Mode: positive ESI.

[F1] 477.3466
{477.3462, 2 C31H45N2O2+ precursor; 447.3269, 4; 446.3236, 21; 445.3201, 63 C30H41N2O+ (CH4O lost); 230.1533, 10 C15H20NO+; 217.1772, 18; 216.1739, 100 C15H22N+; 173.1320, 5 C13H17+; 160.1120, 2; 135.1162, 10; 122.0961, 2; 121.1008, 2; 108.0809, 3; 107.0853, 3; 96.0445, 2; 94.0649, 4; 93.0697, 2; 80.0494, 37 C5H6N+}
Annotation: The ion is C31H45N2O2+. tR 941 s.

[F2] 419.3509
{419.3512, 100 C27H47O3+ precursor; 402.3444, 5; 401.3407, 15 C27H45O2+ (H2O lost); 373.3453, 4 C26H45O+ (CH2O2 lost); 165.1271, 31 C11H17O+; 119.0850, 5 C9H11+; 109.1014, 4 C8H13+; 109.0645, 24 C7H9O+; 107.0859, 5 C8H11+; 105.0694, 5 C8H9+; 95.0861, 6 C7H11+; 81.0704, 5 C6H9+}
Annotation: The ion is C27H47O3+. tR 946 s.

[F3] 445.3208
{445.3205, 86 C30H41N2O+ precursor; 429.3264, 28; 312.1955, 10; 310.1797, 30; 294.1848, 11 C20H24NO+ (C10H17N lost); 242.1543, 12 C16H20NO+; 241.1694, 17 C16H21N2+; 230.1532, 30 C15H20NO+; 217.1778, 18; 216.1741, 100 C15H22N+; 173.1318, 11 C13H17+; 162.1146, 8; 161.1316, 8 C12H17+; 135.1160, 11; 121.1008, 9; 107.0856, 13 C8H11+; 93.0697, 8 C7H9+; 80.0493, 54 C5H6N+}
Annotation: Ion formula probably C30H41N2O+. tR 906 s.

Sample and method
Sample origin: Dysidea (sponge)
Method: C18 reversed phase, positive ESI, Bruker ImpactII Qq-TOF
Extract: dichloromethane-methanol (1:1)
Material: frozen sponge tissue
Setting: Solomon Islands
Data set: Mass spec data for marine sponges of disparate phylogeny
